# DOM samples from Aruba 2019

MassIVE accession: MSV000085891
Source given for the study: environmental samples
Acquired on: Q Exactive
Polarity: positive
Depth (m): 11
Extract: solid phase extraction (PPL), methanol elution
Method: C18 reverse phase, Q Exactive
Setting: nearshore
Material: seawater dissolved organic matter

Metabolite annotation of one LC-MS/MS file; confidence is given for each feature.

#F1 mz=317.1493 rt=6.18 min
95.086 3
107.086 3
119.086 3
133.101 3
134.060 5 C8H8NO+ loss of C9H13NO3
145.101 3
152.070 9 C8H10NO2+ loss of C9H11NO2
157.101 3
174.091 3
201.141 3
229.134 100 C14H17N2O+ loss of C3H4O3
243.149 4
255.149 11 C16H19N2O+ loss of CH2O3
257.129 45 C15H17N2O2+ loss of C2H4O2
261.160 3
271.144 38 C16H19N2O2+ loss of CH2O2
289.154 49 C16H21N2O3+ loss of CO
299.138 27
Result: Likely formula C17H20N2O4 ([M+H]+, ion C17H21N2O4+). Likely class: Tetrapyrroles and derivatives. Estimated probability 0.85.
Structure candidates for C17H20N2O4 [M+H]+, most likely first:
- CCC1=C(C)C(=O)NC1=Cc1[nH]c(C=O)c(CCC(=O)O)c1C (in silico): 0.11
- CCC1=C(C)C(=Cc2[nH]c(C=O)c(CCC(=O)O)c2C)NC1=O (in silico): 0.05
- not listed: 0.84

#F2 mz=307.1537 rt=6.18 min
95.086 23 C7H11+
101.060 26 C5H9O2+
107.086 22 C8H11+
109.065 21 C7H9O+ loss of C10H14O4
117.055 27 C5H9O3+ loss of C12H14O2
119.086 32 C9H11+ loss of C8H12O5
159.117 23 C12H15+ loss of C5H8O5
187.112 28 C13H15O+ loss of C4H8O4
201.127 26 C14H17O+ loss of C3H6O4
215.143 24 C15H19O+ loss of C2H4O4
229.123 21 C15H17O2+ loss of C2H6O3
243.138 43 C16H19O2+ loss of CH2O2 + H2O
261.149 37 C16H21O3+ loss of CH2O2
271.133 28 C17H19O3+ loss of 2 H2O
271.169 23
289.144 53 C17H21O4+ loss of H2O
289.180 33
307.153 100 precursor
Result: Likely formula C17H22O5 ([M+H]+, ion C17H23O5+). Estimated probability 0.77.

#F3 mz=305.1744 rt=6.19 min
107.086 23 C8H11+ loss of C10H14O4
109.065 17 C7H9O+ loss of C11H16O3
135.080 20 C9H11O+ loss of C9H14O3
137.060 37 C8H9O2+ loss of C10H16O2
159.117 17 C12H15+ loss of C6H10O4
163.075 18 C10H11O2+ loss of C8H14O2
169.122 22 C10H17O2+ loss of C8H8O2
187.112 20 C13H15O+ loss of C5H10O3
203.106 17 C13H15O2+ loss of C5H10O2
227.143 18 C16H19O+ loss of C2H6O3
245.153 18
247.133 42 C15H19O3+ loss of C3H6O
259.133 15 C16H19O3+ loss of C2H6O
259.170 15 C17H23O2+ loss of CH2O2
269.154 16 C18H21O2+ loss of 2 H2O
287.129 19
287.164 41 C18H23O3+ loss of H2O
305.175 100 precursor
Result: Composition C18H25O4+; not identified further. Estimated probability 1.00.

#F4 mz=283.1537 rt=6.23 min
97.065 25 C6H9O+ loss of C9H14O4
107.086 30 C8H11+ loss of C7H12O5
109.101 50 C8H13+ loss of C7H10O5
119.086 28 C9H11+ loss of C6H12O5
133.101 25 C10H13+ loss of C5H10O5
145.101 26 C11H13+ loss of C4H10O5
159.117 34 C12H15+ loss of C3H8O5
161.096 24 C11H13O+ loss of C4H10O4
173.132 24 C13H17+ loss of C2H6O5
177.127 26 C12H17O+ loss of C3H6O4
201.127 27 C14H17O+ loss of CH6O4
205.122 100 C13H17O2+ loss of C2H6O3
219.138 60 C14H19O2+ loss of CH2O2 + H2O
221.117 58 C13H17O3+ loss of C2H6O2
223.132 29
237.148 52 C14H21O3+ loss of CH2O2
247.133 50 C15H19O3+ loss of 2 H2O
265.143 72 C15H21O4+ loss of H2O
Result: Composition C15H23O5+; not identified further. Estimated probability 1.00.

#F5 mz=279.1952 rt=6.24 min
93.070 43 C7H9+ loss of C10H18O3
95.086 82 C7H11+ loss of C10H16O3
107.086 52 C8H11+ loss of C9H16O3
109.102 92 C8H13+ loss of C9H14O3
119.086 40 C9H11+ loss of C8H16O3
121.101 100 C9H13+ loss of C8H14O3
133.101 33 C10H13+ loss of C7H14O3
135.117 61 C10H15+ loss of C7H12O3
145.101 38 C11H13+ loss of C6H14O3
159.117 33 C12H15+ loss of C5H12O3
165.091 45 C10H13O2+ loss of C7H14O
173.132 33 C13H17+ loss of C4H10O3
183.102 45 C10H15O3+ loss of C7H12
191.179 37 C14H23+ loss of C3H4O3
195.101 36 C11H15O3+ loss of C6H12
219.138 36 C14H19O2+ loss of C3H8O
261.149 52
279.196 71 precursor
Result: Composition C17H27O3+; not identified further. Estimated probability 0.99.

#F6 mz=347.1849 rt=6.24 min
95.086 26 C7H11+
107.086 27 C8H11+
109.101 21 C8H13+
119.086 24 C9H11+
121.101 21 C9H13+
133.101 21 C10H13+
143.085 21 C11H11+
145.101 28 C11H13+
171.116 20 C13H15+ loss of C7H12O5
178.050 38
283.134 24 C18H19O3+ loss of C2H8O2
283.169 42 C19H23O2+ loss of CH2O2 + H2O
301.144 27 C18H21O4+ loss of C2H6O
301.181 22 C19H25O3+ loss of CH2O2
311.164 36 C20H23O3+ loss of 2 H2O
329.140 27
329.176 59 C20H25O4+ loss of H2O
347.188 100 precursor
Result: Composition C20H27O5+; not identified further. Estimated probability 1.00.

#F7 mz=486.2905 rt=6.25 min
87.045 3
89.060 5 C4H9O2+
95.050 2
99.044 2
101.060 3
103.039 25 C4H7O3+
103.076 18 C5H11O2+
107.071 2
117.055 47 C5H9O3+
117.091 3
119.071 2
131.070 100 C6H11O3+
147.065 7 C6H11O4+
147.101 3
175.097 3
189.112 3
205.107 2
451.197 2
Result: Likely formula C21H40O11 ([M+NH4]+, ion C21H44NO11+). Likely class: Carboxylic acids and derivatives. Estimated probability 0.92.
Structure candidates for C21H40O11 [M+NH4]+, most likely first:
- CCOC(=O)CCOCCOCCOCCOCCOCCOCCOCCC(=O)OC: 0.05
- COC(=O)COCCOCCOCCOCCOCCOCCOCC(=O)OC(C)(C)C: 0.05
- not listed: 0.90

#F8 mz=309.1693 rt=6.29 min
81.070 36 C6H9+
93.070 34 C7H9+
99.045 37 C5H7O2+
105.070 41 C8H9+
107.086 38 C8H11+
119.086 38 C9H11+ loss of C8H14O5
121.065 67 C8H9O+ loss of C9H16O4
131.086 34 C10H11+ loss of C7H14O5
133.101 34 C10H13+ loss of C7H12O5
145.101 44 C11H13+ loss of C6H12O5
171.117 34 C13H15+ loss of C4H10O5
217.123 34 C14H17O2+ loss of C3H8O3
227.143 39 C16H19O+ loss of CH6O4
231.138 34 C15H19O2+ loss of C2H6O3
245.153 58 C16H21O2+ loss of CH2O2 + H2O
273.149 59 C17H21O3+ loss of 2 H2O
291.160 76 C17H23O4+ loss of H2O
309.168 100 precursor
Result: Composition C17H25O5+; not identified further. Estimated probability 1.00.

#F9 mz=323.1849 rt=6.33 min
95.086 34 C7H11+
107.086 31 C8H11+
109.102 29 C8H13+
119.086 29 C9H11+
123.081 27 C8H11O+
133.101 29 C10H13+ loss of C8H14O5
145.101 28 C11H13+ loss of C7H14O5
151.076 28 C9H11O2+ loss of C9H16O3
171.117 28 C13H15+ loss of C5H12O5
217.123 28 C14H17O2+ loss of C4H10O3
231.138 29 C15H19O2+ loss of C3H8O3
241.158 29
259.134 40 C16H19O3+ loss of C2H8O2
259.170 34 C17H23O2+ loss of CH2O2 + H2O
287.165 47 C18H23O3+ loss of 2 H2O
305.139 41
305.175 54 C18H25O4+ loss of H2O
323.184 100 precursor
Result: Composition C18H27O5+; not identified further. Estimated probability 0.99.

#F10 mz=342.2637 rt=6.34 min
81.070 11 C6H9+
84.081 5 C5H10N+
95.086 3 C7H11+
123.117 25 C9H15+
140.143 15 C9H18N+
159.117 2 C12H15+ loss of C7H21NO4
201.127 2
215.143 2
219.138 2
233.153 2
243.138 3
247.133 2
261.148 8
279.159 3
289.143 5
307.154 8
325.164 3
342.264 100 precursor
Result: Composition C19H36NO4+; not identified further. Likely class: Fatty Acyls. Estimated probability 1.00.

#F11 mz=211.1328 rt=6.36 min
85.065 16 C5H9O+ loss of C7H10O2
95.086 23 C7H11+ loss of C5H8O3
99.044 27 C5H7O2+ loss of C7H12O
107.086 30 C8H11+ loss of C4H8O3
109.065 29 C7H9O+ loss of C5H10O2
109.101 27 C8H13+ loss of C4H6O3
113.060 50 C6H9O2+ loss of C6H10O
119.086 29 C9H11+ loss of C3H8O3
123.081 20 C8H11O+ loss of C4H8O2
123.117 25 C9H15+ loss of C3H4O3
133.101 21 C10H13+ loss of C2H6O3
135.080 51 C9H11O+ loss of C3H8O2
135.117 26 C10H15+ loss of C2H4O3
147.117 46 C11H15+ loss of CH2O2 + H2O
151.112 100 C10H15O+ loss of C2H4O2
165.127 22 C11H17O+ loss of CH2O2
175.112 22 C12H15O+ loss of 2 H2O
193.122 35 C12H17O2+ loss of H2O
Result: Likely formula C12H18O3 ([M+H]+, ion C12H19O3+). Estimated probability 0.85.

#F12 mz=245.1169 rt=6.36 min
81.070 3
95.086 4 C7H11+ loss of C8H6O3
107.086 4 C8H11+ loss of C7H6O3
109.102 5 C8H13+ loss of C7H4O3
121.101 4 C9H13+ loss of C6H4O3
143.086 4 C11H11+ loss of C4H6O3
145.101 4
157.101 6 C12H13+ loss of C3H4O3
171.117 4 C13H15+ loss of C2H2O3
173.096 3
185.096 3
185.132 5
199.112 6 C14H15O+ loss of CH2O2
199.148 4
217.122 100 C14H17O2+ loss of CO
227.107 7 C15H15O2+ loss of H2O
227.143 4
245.118 24 precursor
Result: Composition C15H17O3+; not identified further. Estimated probability 1.00.

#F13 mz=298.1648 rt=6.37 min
95.086 3
107.086 4
151.075 5 C9H11O2+ loss of C6H13NO3
161.023 4 C9H5O3+ loss of C6H19NO2
175.112 3
179.034 9
203.107 4 C13H15O2+ loss of C2H9NO3
217.122 87 C14H17O2+ loss of CH7NO3
217.158 3
221.118 4
235.133 10 C14H19O3+ loss of CH5NO2
245.117 100 C15H17O3+ loss of 2 H2O + NH3
245.152 4
263.128 26 C15H19O4+ loss of H2O + NH3
263.164 8
280.263 48
281.138 12 C15H21O5+ loss of NH3
281.174 3
Result: Likely formula C15H20O5 ([M+NH4]+, ion C15H24NO5+). Estimated probability 0.98.

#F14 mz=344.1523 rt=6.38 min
107.086 6 C8H11+
119.086 12 C9H11+
130.086 8 C6H12NO2+
133.101 6 C10H13+
135.080 19 C9H11O+
159.117 7 C12H15+ loss of C4H11NO5S
163.075 6 C10H11O2+ loss of C6H15NO3S
173.132 6 C13H17+ loss of C3H9NO5S
177.127 67 C12H17O+ loss of C4H9NO4S
191.143 24 C13H19O+ loss of C3H7NO4S
193.159 23 C13H21O+ loss of C3H5NO4S
219.138 34 C14H19O2+ loss of C2H7NO3S
263.164 5 C16H23O3+ loss of H3NO2S
291.158 7
298.147 8 C15H24NO3S+ loss of CH2O2
309.169 9
326.142 20 C16H24NO4S+ loss of H2O
344.152 100 precursor
Result: Tentative composition C16H26NO5S+. Estimated probability 0.79.

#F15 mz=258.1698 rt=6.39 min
84.081 31 C5H10N+ loss of C8H14O4
111.081 17 C7H11O+ loss of C6H13NO3
113.060 29 C6H9O2+ loss of C7H15NO2
121.101 3
130.086 100 C6H12NO2+ loss of C7H12O2
177.127 6 C12H17O+ loss of CH7NO3
195.138 6 C12H19O2+ loss of CH5NO2
205.122 7 C13H17O2+ loss of 2 H2O + NH3
223.133 18 C13H19O3+ loss of H2O + NH3
241.143 16 C13H21O4+ loss of NH3
258.170 7 precursor
Result: Composition C13H24NO4+; not identified further. Likely class: Carboxylic acids and derivatives. Estimated probability 0.93.

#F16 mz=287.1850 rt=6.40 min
81.070 2
83.050 26 C5H7O+
101.060 60 C5H9O2+ loss of C10H18O3
107.086 3
111.044 94 C6H7O2+ loss of C9H20O3
119.086 2
123.117 2
129.055 83 C6H9O3+ loss of C9H18O2
133.101 4 C10H13+ loss of C5H14O5
135.080 3
147.065 45 C6H11O4+ loss of C9H16O
151.112 3
179.106 6
183.102 4 C10H15O3+ loss of C5H12O2
197.117 6 C11H17O3+ loss of C4H10O2
201.112 4 C10H17O4+ loss of C5H10O
215.127 9 C11H19O4+ loss of C4H8O
287.185 100 precursor
Result: Composition C15H27O5+; not identified further. Estimated probability 0.99.

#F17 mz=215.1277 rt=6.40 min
81.071 4
83.050 35 C5H7O+ loss of C6H12O3
95.086 5 C7H11+ loss of C4H8O4
101.060 100 C5H9O2+ loss of C6H10O2
109.102 5 C8H13+ loss of C3H6O4
111.044 99 C6H7O2+ loss of C5H12O2
119.086 4 C9H11+ loss of C2H8O4
123.117 4
129.055 92 C6H9O3+ loss of C5H10O
133.102 4 C10H13+ loss of CH6O4
137.096 6 C9H13O+ loss of C2H6O3
147.065 43 C6H11O4+ loss of C5H8
151.112 6 C10H15O+ loss of CH2O2 + H2O
165.091 4
169.122 5 C10H17O2+ loss of CH2O2
179.107 7 C11H15O2+ loss of 2 H2O
197.117 7 C11H17O3+ loss of H2O
215.127 62 precursor
Result: Composition C11H19O4+; not identified further. Estimated probability 1.00.

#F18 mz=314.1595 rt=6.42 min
103.039 9 C4H7O3+
121.065 3
135.080 17 C9H11O+ loss of C6H13NO5
151.075 5 C9H11O2+ loss of C6H13NO4
161.096 7 C11H13O+ loss of C4H11NO5
177.055 33
177.090 7 C11H13O2+ loss of C4H11NO4
191.107 87 C12H15O2+ loss of C3H9NO4
233.117 4 C14H17O3+ loss of CH7NO3
233.153 2
237.112 20 C13H17O4+ loss of C2H7NO2
237.149 10 C14H21O3+ loss of CH3NO3
261.148 2
279.123 100 C15H19O5+ loss of H2O + NH3
297.169 3
Result: Likely formula C15H20O6 ([M+NH4]+, ion C15H24NO6+). Estimated probability 0.99.

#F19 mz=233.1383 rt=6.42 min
83.050 21 C5H7O+ loss of C6H14O4
87.081 5 C5H11O+ loss of C6H10O4
101.060 100 C5H9O2+ loss of C6H12O3
105.091 5 C5H13O2+ loss of C6H8O3
111.044 82 C6H7O2+ loss of C5H14O3
119.086 3
129.055 91 C6H9O3+ loss of C5H12O2
131.086 3
145.101 4
147.065 63 C6H11O4+ loss of C5H10O
159.117 4
173.096 4
173.133 4
175.112 4
187.112 4
187.148 4
215.107 3
215.127 35 C11H19O4+ loss of H2O
Result: Likely formula C11H20O5 ([M+H]+, ion C11H21O5+). Estimated probability 0.99.

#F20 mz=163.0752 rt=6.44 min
79.055 3
91.055 4 C7H7+ loss of C3H4O2
93.070 6 C7H9+ loss of C3H2O2
95.050 2
103.054 2
105.070 3 C8H9+ loss of C2H2O2
107.049 15 C7H7O+ loss of C3H4O
107.086 7 C8H11+ loss of C2O2
115.054 1
117.070 6 C9H9+ loss of CH2O2
119.086 2
121.065 73 C8H9O+ loss of C2H2O
121.101 5
135.080 8 C9H11O+ loss of CO
135.117 3
145.065 5 C10H9O+ loss of H2O
145.101 5
163.075 100 precursor
Result: Composition C10H11O2+; not identified further. Estimated probability 1.00.

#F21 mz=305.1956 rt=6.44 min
83.050 15 C5H7O+
87.081 3
101.060 73 C5H9O2+
105.091 4
111.044 100 C6H7O2+ loss of C9H22O4
129.055 90 C6H9O3+ loss of C9H20O3
147.065 58 C6H11O4+ loss of C9H18O2
179.107 3
197.117 6
201.112 7 C10H17O4+ loss of C5H12O2
215.128 87 C11H19O4+ loss of C4H10O2
233.138 4
287.186 23 C15H27O5+ loss of H2O
Result: Likely formula C15H28O6 ([M+H]+, ion C15H29O6+). Likely class: Fatty Acyls. Estimated probability 1.00.
Structure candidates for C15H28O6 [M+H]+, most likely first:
- CC(C)(CO)COC(=O)CCCCC(=O)OCCCCO (in silico): 0.09
- O=C(CCCCC(=O)OCCCCCO)OCCCCO (in silico): 0.06
- not listed: 0.85

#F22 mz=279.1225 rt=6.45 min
95.086 28 C7H11+ loss of C8H8O5
119.086 27 C9H11+ loss of C6H8O5
133.101 25 C10H13+ loss of C5H6O5
145.101 27 C11H13+ loss of C4H6O5
159.117 29 C12H15+ loss of C3H4O5
161.096 31 C11H13O+ loss of C4H6O4
173.133 37 C13H17+ loss of C2H2O5
177.055 34 C10H9O3+ loss of C5H10O2
177.091 31 C11H13O2+ loss of C4H6O3
191.107 100 C12H15O2+ loss of C3H4O3
201.127 30 C14H17O+ loss of CH2O4
215.143 43
219.138 46
233.117 26 C14H17O3+ loss of CH2O2
233.154 46
243.138 39
261.149 79
279.123 54 precursor
Result: Composition C15H19O5+; not identified further. Estimated probability 0.99. May be an in-source fragment of F18.

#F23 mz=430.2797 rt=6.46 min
85.065 15 C5H9O+
173.132 18 C13H17+
183.117 16 C14H15+
197.132 20 C15H17+
211.148 18 C16H19+
215.143 28 C15H19O+
223.148 15 C17H19+
239.143 15
239.179 26
241.159 20
257.154 25
257.190 42
277.180 28
281.190 53 C20H25O+ loss of C2H15NO6
299.200 100 C20H27O2+ loss of C2H13NO5
317.211 54 C20H29O3+ loss of C2H11NO4
359.222 21 C22H31O4+ loss of H9NO3
377.233 15 C22H33O5+ loss of 2 H2O + NH3
Result: Likely formula C22H36O7 ([M+NH4]+, ion C22H40NO7+). Likely class: Prenol lipids. Estimated probability 0.94.

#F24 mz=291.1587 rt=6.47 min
81.070 26 C6H9+
93.070 22 C7H9+ loss of C10H14O4
105.070 21 C8H9+ loss of C9H14O4
107.086 23 C8H11+ loss of C9H12O4
119.086 26 C9H11+ loss of C8H12O4
131.086 24 C10H11+ loss of C7H12O4
138.091 26
145.101 30 C11H13+ loss of C6H10O4
157.101 24 C12H13+ loss of C5H10O4
171.117 24 C13H15+ loss of C4H8O4
227.143 31 C16H19O+ loss of CH2O2 + H2O
231.138 25 C15H19O2+ loss of C2H4O2
233.154 23
245.154 83 C16H21O2+ loss of CH2O2
255.137 33 C17H19O2+ loss of 2 H2O
273.149 100 C17H21O3+ loss of H2O
273.185 21
291.159 64 precursor
Result: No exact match. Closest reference: parthenolide, C=C1C(=O)OC2C1CCC(C)=CCCC1(C)OC21 ([M+H]+ 249.1485), shifted by +42.0106 (+C2H2O). Likely C17H22O4, observed as [M+H]+. The scaffold is a hypothesis.

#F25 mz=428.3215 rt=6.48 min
95.050 10 C6H7O+
95.086 12 C7H11+
101.060 12 C5H9O2+
103.076 100 C5H11O2+
107.086 11 C8H11+
109.065 9 C7H9O+
115.075 10 C6H11O2+
117.091 76 C6H13O2+
135.081 10 C9H11O+
161.097 10 C11H13O+
161.117 36 C8H17O3+
175.133 23 C9H19O3+
233.175 9 C12H25O4+ loss of C8H21NO4
329.175 17
347.186 15
375.180 20
393.193 21
411.294 14
Result: Likely formula C20H42O8 ([M+NH4]+, ion C20H46NO8+). Estimated probability 0.96.

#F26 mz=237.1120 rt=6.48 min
91.055 29 C7H7+ loss of C6H10O4
103.039 16 C4H7O3+ loss of C9H10O
105.070 4 C8H9+ loss of C5H8O4
107.049 13 C7H7O+ loss of C6H10O3
119.049 100 C8H7O+ loss of C5H10O3
133.101 6 C10H13+ loss of C3H4O4
135.081 18 C9H11O+ loss of C4H6O3
137.096 7 C9H13O+ loss of C4H4O3
147.081 4
159.117 5 C12H15+ loss of CH2O4
161.096 21 C11H13O+ loss of C2H4O3
173.133 4
177.127 5
179.107 10 C11H15O2+ loss of C2H2O2
191.106 5 C12H15O2+ loss of CH2O2
191.143 5
219.138 9
237.111 7 precursor
Result: Composition C13H17O4+; not identified further. Estimated probability 0.99.

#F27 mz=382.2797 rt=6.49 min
97.065 24 C6H9O+
103.076 4 C5H11O2+
115.076 100 C6H11O2+
117.091 11 C6H13O2+
131.070 20 C6H11O3+
132.074 9
236.101 4
283.169 5
301.144 6
301.180 8
311.164 5
319.154 7
329.138 5
329.175 11
347.148 10
347.186 20
365.159 8
365.197 6
Result: Likely formula C18H36O7 ([M+NH4]+, ion C18H40NO7+). Estimated probability 0.95.

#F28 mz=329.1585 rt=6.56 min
81.070 3
83.050 17 C5H7O+
93.070 3
95.086 3
101.060 72 C5H9O2+
107.086 4 C8H11+
109.101 3
111.044 98 C6H7O2+
119.086 4
129.055 100 C6H9O3+
147.065 59 C6H11O4+ loss of C10H14O3
183.102 24 C10H15O3+ loss of C6H10O4
201.112 85 C10H17O4+ loss of C6H8O3
283.133 3
283.167 3
311.129 3
311.164 4
329.158 24 precursor
Result: Composition C16H25O7+; not identified further. Estimated probability 0.99.
Structure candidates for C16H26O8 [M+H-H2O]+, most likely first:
- 6-[4-(5-carboxypentanoyloxy)butoxy]-6-oxohexanoic acid, O=C(O)CCCCC(=O)OCCCCOC(=O)CCCCC(=O)O: 0.31
- 6-[3-(5-carboxypentanoyloxy)butoxy]-6-oxohexanoic acid, CC(CCOC(=O)CCCCC(=O)O)OC(=O)CCCCC(=O)O: 0.12
- CC(COC(=O)CCCCC(=O)O)COC(=O)CCCCC(=O)O: 0.12
- not listed: 0.45

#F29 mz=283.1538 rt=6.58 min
95.086 17 C7H11+ loss of C8H12O5
107.086 21 C8H11+ loss of C7H12O5
111.081 12 C7H11O+ loss of C8H12O4
119.086 14 C9H11+ loss of C6H12O5
123.081 16 C8H11O+ loss of C7H12O4
125.096 100 C8H13O+ loss of C7H10O4
133.101 14 C10H13+ loss of C5H10O5
139.075 15 C8H11O2+ loss of C7H12O3
145.101 14 C11H13+ loss of C4H10O5
159.117 16 C12H15+ loss of C3H8O5
163.112 14 C11H15O+ loss of C4H8O4
181.086 13 C10H13O3+ loss of C5H10O2
205.122 16 C13H17O2+ loss of C2H6O3
219.138 31 C14H19O2+ loss of CH2O2 + H2O
223.131 17
237.147 15
247.132 20 C15H19O3+ loss of 2 H2O
265.144 24 C15H21O4+ loss of H2O
Result: Composition C15H23O5+; not identified further. Estimated probability 1.00.
